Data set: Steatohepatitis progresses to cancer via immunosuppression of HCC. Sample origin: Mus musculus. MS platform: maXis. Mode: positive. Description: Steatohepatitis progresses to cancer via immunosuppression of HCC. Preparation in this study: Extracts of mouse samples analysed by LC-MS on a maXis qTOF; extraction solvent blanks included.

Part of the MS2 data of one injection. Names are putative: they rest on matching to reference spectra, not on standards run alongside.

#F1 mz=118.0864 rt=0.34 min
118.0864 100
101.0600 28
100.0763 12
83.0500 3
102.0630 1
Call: Ion formula C5H12NO2+; adduct and structure open. Possibly formed in the source.
Annotated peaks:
  118.0864 = precursor
  101.0600 = C5H9O2+ (loss of NH3)
  100.0763 = C5H10NO+ (loss of H2O)
  83.0500 = C5H7O+ (loss of H2O + NH3)

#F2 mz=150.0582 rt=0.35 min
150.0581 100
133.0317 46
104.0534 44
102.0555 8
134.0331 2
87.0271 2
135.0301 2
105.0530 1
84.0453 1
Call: Best structure, with high confidence: Methionine, CSCCC(N)C(=O)O (C5H11NO2S, [M+H]+).
Candidates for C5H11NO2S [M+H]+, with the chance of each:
  Methionine, CSCCC(N)C(=O)O, p=91%
  not listed, p=9%
Annotated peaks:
  150.0581 = precursor
  133.0317 = C5H9O2S+ (loss of NH3)
  104.0534 = C4H10NS+ (loss of CH2O2)
  102.0555 = C4H8NO2+ (loss of CH4S)

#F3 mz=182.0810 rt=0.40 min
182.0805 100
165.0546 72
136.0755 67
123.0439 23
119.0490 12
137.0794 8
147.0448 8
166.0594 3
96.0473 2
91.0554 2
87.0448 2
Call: [M+H]+, C9H11NO3, NC(Cc1ccc(O)cc1)C(=O)O, Tyrosine [level 2] Isomers are not excluded.
Annotated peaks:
  182.0805 = precursor
  165.0546 = C9H9O3+ (loss of NH3)
  147.0448 = C9H7O2+ (loss of H2O + NH3)
  136.0755 = C8H10NO+ (loss of CH2O2)
  123.0439 = C7H7O2+ (loss of C2H5NO)
  119.0490 = C8H7O+ (loss of CH5NO2)

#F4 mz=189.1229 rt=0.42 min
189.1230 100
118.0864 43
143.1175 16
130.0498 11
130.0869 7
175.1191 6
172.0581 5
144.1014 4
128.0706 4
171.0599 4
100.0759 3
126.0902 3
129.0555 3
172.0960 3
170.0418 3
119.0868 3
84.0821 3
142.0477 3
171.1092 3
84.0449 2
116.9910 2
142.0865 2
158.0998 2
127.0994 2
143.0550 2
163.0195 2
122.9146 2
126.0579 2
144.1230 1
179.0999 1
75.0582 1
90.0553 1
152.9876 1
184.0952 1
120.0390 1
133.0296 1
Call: C8H17N2O3+; most likely C8H16N2O3 as [M+H]+. No structure assigned. Class: Carboxylic acids and derivatives.
Candidates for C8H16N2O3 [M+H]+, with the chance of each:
  Ala-Val, CC(N)C(=O)NC(C(=O)O)C(C)C, p=13%
  2-(3-aminopropanoylamino)-3-methylbutanoic acid, CC(C)C(NC(=O)CCN)C(=O)O, p=11%
  N-alpha-acetyllysine, CC(=O)NC(CCCCN)C(=O)O, p=3%
  not listed, p=73%
Annotated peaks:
  189.1230 = precursor
  172.0960 = C8H14NO3+ (loss of NH3)
  144.1014 = C7H14NO2+ (loss of CH3NO)
  143.1175 = C7H15N2O+ (loss of CH2O2)
  142.0865 = C7H12NO2+ (loss of CH5NO)
  130.0869 = C6H12NO2+ (loss of C2H5NO)
  130.0498 = C5H8NO3+ (loss of C3H9N)
  129.0555 = C6H9O3+ (loss of C2H8N2)
  128.0706 = C6H10NO2+ (loss of C2H7NO)
  118.0864 = C5H12NO2+ (loss of C3H5NO)
  100.0759 = C5H10NO+ (loss of C3H7NO2)
  84.0449 = C4H6NO+

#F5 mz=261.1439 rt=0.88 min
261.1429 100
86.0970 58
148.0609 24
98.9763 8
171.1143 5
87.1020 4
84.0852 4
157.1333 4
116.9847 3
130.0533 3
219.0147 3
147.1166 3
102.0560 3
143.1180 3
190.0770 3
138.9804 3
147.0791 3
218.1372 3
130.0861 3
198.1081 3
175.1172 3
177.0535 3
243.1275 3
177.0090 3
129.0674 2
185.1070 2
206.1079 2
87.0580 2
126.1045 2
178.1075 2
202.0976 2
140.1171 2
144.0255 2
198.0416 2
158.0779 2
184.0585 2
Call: C11H21N2O5+; most likely C11H20N2O5 as [M+H]+. No structure assigned. Class: Carboxylic acids and derivatives.
Annotated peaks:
  261.1429 = precursor
  157.1333 = C8H17N2O+
  148.0609 = C5H10NO4+
  143.1180 = C7H15N2O+
  130.0861 = C6H12NO2+
  86.0970 = C5H12N+

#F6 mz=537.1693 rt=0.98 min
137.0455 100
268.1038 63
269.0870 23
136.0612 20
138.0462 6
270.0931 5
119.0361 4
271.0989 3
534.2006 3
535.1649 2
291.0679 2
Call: Ion formula C20H25N8O10+; adduct and structure open. Class: Purine nucleosides.
Candidates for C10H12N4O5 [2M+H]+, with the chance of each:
  Inosine, O=c1nc[nH]c2c1ncn2C1OC(CO)C(O)C1O, p=30%
  not listed, p=70%
Annotated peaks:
  268.1038 = C10H14N5O4+
  137.0455 = C5H5N4O+

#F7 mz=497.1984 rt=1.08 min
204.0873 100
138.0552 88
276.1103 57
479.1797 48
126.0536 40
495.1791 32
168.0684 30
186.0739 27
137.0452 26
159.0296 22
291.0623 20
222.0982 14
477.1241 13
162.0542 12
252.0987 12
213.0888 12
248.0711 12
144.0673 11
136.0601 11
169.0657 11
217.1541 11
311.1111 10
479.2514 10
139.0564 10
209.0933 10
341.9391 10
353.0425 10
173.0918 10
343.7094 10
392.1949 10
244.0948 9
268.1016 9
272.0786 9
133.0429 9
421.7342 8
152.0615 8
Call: C19H33N2O13+; most likely C19H32N2O13 as [M+H]+. No structure assigned. Class: Organooxygen compounds.
Candidates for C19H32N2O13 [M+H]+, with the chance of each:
  beta-MurNAc-(1->4)-GlcpNAc, CC(=O)NC1C(O)OC(CO)C(OC2OC(CO)C(O)C(OC(C)C(=O)O)C2NC(C)=O)C1O, p=31%
  (NAG)(NAM)-None, CC(=O)NC1C(OC2C(CO)OC(O)C(NC(C)=O)C2OC(C)C(=O)O)OC(CO)C(O)C1O, p=25%
  not listed, p=44%
Annotated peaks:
  268.1016 = C9H18NO8+
  252.0987 = C13H16O5+•
  248.0711 = C16H10NO2+
  217.1541 = C10H21N2O3+
  204.0873 = C8H14NO5+
  173.0918 = C7H13N2O3+
  168.0684 = C11H8N2+•
  162.0542 = C9H8NO2+
  159.0296 = C6H7O5+
  144.0673 = C9H8N2+•
  138.0552 = C7H8NO2+
  137.0452 = C4H9O5+
  136.0601 = C4H10NO4+

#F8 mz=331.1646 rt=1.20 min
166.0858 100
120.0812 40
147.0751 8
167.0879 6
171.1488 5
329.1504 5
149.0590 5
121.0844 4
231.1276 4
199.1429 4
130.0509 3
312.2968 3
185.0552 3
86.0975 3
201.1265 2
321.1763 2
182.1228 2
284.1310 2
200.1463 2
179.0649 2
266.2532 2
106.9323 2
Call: Ion formula C18H23N2O4+; adduct and structure open.
Annotated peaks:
  166.0858 = C9H12NO2+
  149.0590 = C9H9O2+
  120.0812 = C8H10N+

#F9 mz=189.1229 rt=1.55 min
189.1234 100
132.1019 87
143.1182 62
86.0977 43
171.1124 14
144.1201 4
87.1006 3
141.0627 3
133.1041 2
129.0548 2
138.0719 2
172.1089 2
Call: Gly-Leu, C8H16N2O3, [M+H]+, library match (level 2). SMILES CC(C)CC(NC(=O)CN)C(=O)O A positional isomer or stereoisomer could give the same spectrum.
Annotated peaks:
  189.1234 = precursor
  171.1124 = C8H15N2O2+ (loss of H2O)
  143.1182 = C7H15N2O+ (loss of CH2O2)
  132.1019 = C6H14NO2+ (loss of C2H3NO)

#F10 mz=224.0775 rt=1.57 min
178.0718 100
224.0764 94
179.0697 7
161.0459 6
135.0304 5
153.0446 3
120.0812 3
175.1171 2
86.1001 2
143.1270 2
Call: C8H10N5O3+; most likely C8H9N5O3 as [M+H]+. No structure assigned.
Candidates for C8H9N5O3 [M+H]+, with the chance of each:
  2-[(6-oxo-1,7-dihydropurin-2-yl)amino]propanoic acid, CC(Nc1nc2nc[nH]c2c(=O)[nH]1)C(=O)O, p=46%
  not listed, p=54%
Annotated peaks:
  224.0764 = precursor
  178.0718 = C7H8N5O+ (loss of CH2O2)
  161.0459 = C7H5N4O+ (loss of CH5NO2)
  135.0304 = C5H3N4O+ (loss of C3H7NO2)

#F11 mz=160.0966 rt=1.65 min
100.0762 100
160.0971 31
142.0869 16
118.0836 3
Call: C7H14NO3+; most likely C7H13NO3 as [M+H]+. No structure assigned.
Candidates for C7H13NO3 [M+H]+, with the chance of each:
  C2:0 N-Acyl 5-aminovaleric acid, CC(=O)NCCCCC(=O)O, p=36%
  not listed, p=64%
Annotated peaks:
  160.0971 = precursor
  142.0869 = C7H12NO2+ (loss of H2O)
  100.0762 = C5H10NO+ (loss of C2H4O2)

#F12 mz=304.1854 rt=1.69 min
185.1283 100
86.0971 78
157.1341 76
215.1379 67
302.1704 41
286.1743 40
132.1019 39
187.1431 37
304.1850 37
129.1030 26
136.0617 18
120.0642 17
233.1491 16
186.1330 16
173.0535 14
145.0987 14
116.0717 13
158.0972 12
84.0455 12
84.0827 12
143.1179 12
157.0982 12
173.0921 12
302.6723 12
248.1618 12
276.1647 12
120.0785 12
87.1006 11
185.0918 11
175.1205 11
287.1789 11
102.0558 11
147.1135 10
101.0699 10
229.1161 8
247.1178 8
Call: C13H26N3O5+; most likely C13H25N3O5 as [M+H]+. No structure assigned.
Annotated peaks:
  304.1850 = precursor
  233.1491 = C10H21N2O4+ (loss of C3H5NO)
  215.1379 = C10H19N2O3+ (loss of C3H7NO2)
  187.1431 = C9H19N2O2+
  185.1283 = C9H17N2O2+
  185.0918 = C8H13N2O3+
  173.0921 = C7H13N2O3+
  158.0972 = C11H12N+
  157.1341 = C8H17N2O+
  147.1135 = C6H15N2O2+
  143.1179 = C7H15N2O+
  132.1019 = C6H14NO2+
  129.1030 = C6H13N2O+
  102.0558 = C4H8NO2+
  101.0699 = C4H9N2O+
  86.0971 = C5H12N+
